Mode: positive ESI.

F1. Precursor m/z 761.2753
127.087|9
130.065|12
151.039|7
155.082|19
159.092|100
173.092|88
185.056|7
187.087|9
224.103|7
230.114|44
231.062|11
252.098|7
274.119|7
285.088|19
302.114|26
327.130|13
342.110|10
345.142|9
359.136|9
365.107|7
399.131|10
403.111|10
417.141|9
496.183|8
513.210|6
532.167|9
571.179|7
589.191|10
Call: Ion C32H41N8O14+, likely [M+H]+ of C32H40N8O14; structure open. tR 2.2 min.
Candidates for C32H40N8O14 [M+H]+, with the chance of each: NC(CC(=O)O)C(=O)NC(CC(=O)O)C(=O)NC(Cc1c[nH]c2ccccc12)C(=O)NC(CC(=O)O)C(=O)NCC(=O)N1CCCC1C(=O)NCC(=O)O (in silico) (0.07); NC(Cc1c[nH]c2ccccc12)C(=O)NC(CC(=O)O)C(=O)NC(CC(=O)O)C(=O)NC(CC(=O)O)C(=O)NCC(=O)N1CCCC1C(=O)NCC(=O)O (in silico) (0.03); none of these (0.90)
Annotated peaks: 274.119 C14H16N3O3+; 224.103 C10H14N3O3+; 187.087 C11H11N2O+; 185.056 C7H9N2O4+; 173.092 C7H13N2O3+; 159.092 C10H11N2+; 155.082 C7H11N2O2+; 151.039 C8H7O3+; 130.065 C9H8N+; 127.087 C6H11N2O+

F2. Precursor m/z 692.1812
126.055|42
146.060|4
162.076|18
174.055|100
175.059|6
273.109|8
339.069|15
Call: No annotation. tR 2.8 min.

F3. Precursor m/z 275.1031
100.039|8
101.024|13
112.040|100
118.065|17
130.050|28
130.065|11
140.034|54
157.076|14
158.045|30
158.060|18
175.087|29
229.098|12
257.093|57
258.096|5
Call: Ion C14H15N2O4+, likely [M+H]+ of C14H14N2O4; structure open. tR 2.9 min.
Candidates for C14H14N2O4 [M+H]+, with the chance of each: O=C(O)CCC(=O)NCC(=O)c1c[nH]c2ccccc12 (in silico) (0.22); none of these (0.78)
Annotated peaks: 257.093 C14H13N2O3+ loss of H2O; 229.098 C13H13N2O2+ loss of CH2O2; 175.087 C10H11N2O+; 158.060 C10H8NO+; 158.045 C6H8NO4+; 157.076 C10H9N2+; 140.034 C6H6NO3+; 130.065 C9H8N+; 130.050 C5H8NO3+; 118.065 C8H8N+; 112.040 C5H6NO2+; 101.024 C4H5O3+; 100.039 C4H6NO2+

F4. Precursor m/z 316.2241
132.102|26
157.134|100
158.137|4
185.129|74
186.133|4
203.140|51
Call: Ion C15H30N3O4+, likely [M+H]+ of C15H29N3O4; structure open. tR 2.5 min.
Candidates for C15H29N3O4 [M+H]+, with the chance of each: Leu-Ala-Leu, CC(C)CC(N)C(=O)NC(C)C(=O)NC(CC(C)C)C(=O)O (0.06); Ala-Ile-Ile, CCC(C)C(NC(=O)C(NC(=O)C(C)N)C(C)CC)C(=O)O (0.03); Ala-Leu-Ile, CCC(C)C(NC(=O)C(CC(C)C)NC(=O)C(C)N)C(=O)O (0.03); none of these (0.88)
Annotated peaks: 203.140 C9H19N2O3+; 185.129 C9H17N2O2+; 157.134 C8H17N2O+; 132.102 C6H14NO2+

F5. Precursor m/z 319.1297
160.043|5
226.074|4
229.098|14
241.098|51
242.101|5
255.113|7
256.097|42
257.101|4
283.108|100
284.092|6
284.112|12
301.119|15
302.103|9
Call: Ion C16H19N2O5+, likely [M+H]+ of C16H18N2O5; structure open. tR 3.1 min.
Candidates for C16H18N2O5 [M+H]+, with the chance of each: C=CC1=C(C)C(=O)NC1(O)C=C1NC(=O)C(CCC(=O)O)=C1C (0.19); C=CC1=C(C)C(=O)NC1=CC1(O)NC(=O)C(CCC(=O)O)=C1C (0.08); C=CC1=C(C)C(O)(C=C2NC(=O)C(CCC(=O)O)=C2C)NC1=O (0.06); none of these (0.67)
Annotated peaks: 302.103 C16H16NO5+ loss of NH3; 301.119 C16H17N2O4+ loss of H2O; 284.092 C16H14NO4+ loss of H2O + NH3; 283.108 C16H15N2O3+ loss of 2 H2O; 256.097 C15H14NO3+ loss of CH5NO2; 255.113 C15H15N2O2+ loss of CH2O2 + H2O; 241.098 C14H13N2O2+ loss of C2H6O3; 229.098 C13H13N2O2+ loss of C3H6O3

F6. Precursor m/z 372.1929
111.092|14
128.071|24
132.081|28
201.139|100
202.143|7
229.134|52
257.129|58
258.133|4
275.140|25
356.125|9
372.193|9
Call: Ion C20H26N3O4+, likely [M+H]+ of C20H25N3O4; structure open. Class: Carboxylic acids and derivatives. tR 2.8 min.
Annotated peaks: 372.193 precursor; 275.140 C15H19N2O3+ loss of C5H7NO; 257.129 C15H17N2O2+; 229.134 C14H17N2O+; 201.139 C13H17N2+; 132.081 C9H10N+; 128.071 C6H10NO2+; 111.092 C6H11N2+

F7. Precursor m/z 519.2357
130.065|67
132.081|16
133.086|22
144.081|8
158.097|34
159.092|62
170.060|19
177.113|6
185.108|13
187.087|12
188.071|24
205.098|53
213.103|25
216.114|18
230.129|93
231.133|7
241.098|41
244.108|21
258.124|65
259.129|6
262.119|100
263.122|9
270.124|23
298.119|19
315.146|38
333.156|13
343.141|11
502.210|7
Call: Ion C27H31N6O5+, likely [M+H]+ of C27H30N6O5; structure open. tR 3.4 min.
Candidates for C27H30N6O5 [M+H]+, with the chance of each: CC(NC(=O)C(N)Cc1c[nH]c2ccccc12)C(=O)NCC(=O)NC(Cc1c[nH]c2ccccc12)C(=O)O (in silico) (0.19); CC(N)C(=O)NC(Cc1c[nH]c2ccccc12)C(=O)NCC(=O)NC(Cc1c[nH]c2ccccc12)C(=O)O (in silico) (0.05); none of these (0.76)
Annotated peaks: 502.210 C27H28N5O5+ loss of NH3; 343.141 C17H19N4O4+; 333.156 C16H21N4O4+; 315.146 C16H19N4O3+; 298.119 C16H16N3O3+; 270.124 C15H16N3O2+; 262.119 C13H16N3O3+; 258.124 C14H16N3O2+; 244.108 C13H14N3O2+; 241.098 C14H13N2O2+; 230.129 C13H16N3O+; 216.114 C12H14N3O+; 213.103 C13H13N2O+; 205.098 C11H13N2O2+; 188.071 C11H10NO2+; 187.087 C11H11N2O+; 185.108 C12H13N2+; 170.060 C11H8NO+; 159.092 C10H11N2+; 158.097 C11H12N+; 144.081 C10H10N+; 132.081 C9H10N+; 130.065 C9H8N+

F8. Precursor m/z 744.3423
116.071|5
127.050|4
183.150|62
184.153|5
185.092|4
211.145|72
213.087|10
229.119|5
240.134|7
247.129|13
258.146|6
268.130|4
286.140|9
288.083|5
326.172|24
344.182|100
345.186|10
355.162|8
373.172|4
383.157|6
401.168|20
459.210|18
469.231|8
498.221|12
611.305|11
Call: Unassigned. tR 2.7 min.

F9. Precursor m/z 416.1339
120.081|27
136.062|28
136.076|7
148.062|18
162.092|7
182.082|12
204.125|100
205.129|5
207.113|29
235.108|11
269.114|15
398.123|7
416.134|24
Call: Ion C15H23N5O7P+, likely [M+H]+ of C15H22N5O7P; structure open. tR 2.3 min.
Candidates for C15H22N5O7P [M+H]+, with the chance of each: CC(C)=CCNc1ncnc2c1ncn2C1OC(CO)C(OP(=O)(O)O)C1O (in silico) (0.13); CC(C)=CCNc1ncnc2c1ncn2C1OC(CO)C(O)C1OP(=O)(O)O (in silico) (0.03); none of these (0.84)
Annotated peaks: 416.134 precursor; 398.123 C15H21N5O6P+ loss of H2O; 207.113 C11H15N2O2+; 204.125 C10H14N5+; 182.082 C9H12NO3+; 162.092 C10H12NO+; 148.062 C6H6N5+; 136.076 C8H10NO+; 136.062 C5H6N5+; 120.081 C8H10N+

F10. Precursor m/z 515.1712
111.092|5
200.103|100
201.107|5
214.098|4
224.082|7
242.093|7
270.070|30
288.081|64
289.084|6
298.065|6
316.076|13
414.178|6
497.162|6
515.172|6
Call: C21H21F2N10O4+ fits the precursor and fragments; [M+H]+ of C21H20F2N10O4. Structure not assigned. tR 3.0 min.
Annotated peaks: 515.172 precursor; 497.162 C21H19F2N10O3+ loss of H2O; 414.178 C18H21FN9O2+; 111.092 C6H11N2+

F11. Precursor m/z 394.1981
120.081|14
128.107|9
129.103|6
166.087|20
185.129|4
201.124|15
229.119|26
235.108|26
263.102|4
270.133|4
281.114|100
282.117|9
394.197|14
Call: Ion C19H28N3O6+, likely [M+H]+ of C19H27N3O6; structure open. tR 2.4 min.
Annotated peaks: 394.197 precursor; 281.114 C13H17N2O5+; 270.133 C13H20NO5+; 263.102 C13H15N2O4+; 235.108 C12H15N2O3+; 229.119 C10H17N2O4+; 201.124 C9H17N2O3+; 185.129 C9H17N2O2+; 166.087 C9H12NO2+; 129.103 C6H13N2O+; 128.107 C7H14NO+; 120.081 C8H10N+

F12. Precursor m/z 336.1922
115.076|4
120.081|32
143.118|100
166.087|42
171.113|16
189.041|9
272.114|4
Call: Ion C17H26N3O4+, likely [M+H]+ of C17H25N3O4; structure open. tR 3.0 min.
Candidates for C17H25N3O4 [M+H]+, with the chance of each: Gly-Leu-Phe, CC(C)CC(NC(=O)CN)C(=O)NC(Cc1ccccc1)C(=O)O (0.10); Leu-Gly-Phe, CC(C)CC(N)C(=O)NCC(=O)NC(Cc1ccccc1)C(=O)O (0.05); Val-Ala-Phe, CC(NC(=O)C(N)C(C)C)C(=O)NC(Cc1ccccc1)C(=O)O (0.04); none of these (0.81)
Annotated peaks: 171.113 C8H15N2O2+; 166.087 C9H12NO2+; 143.118 C7H15N2O+; 120.081 C8H10N+; 115.076 C6H11O2+

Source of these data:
Source: Streptomyces sp.
Mass spectrometer: Q Exactive
Run details: medium: ISP-2 agar; extract: methanol; method: C18 reversed phase, positive mode DDA, Q Exactive; time: 14 days; material: culture extract
Project: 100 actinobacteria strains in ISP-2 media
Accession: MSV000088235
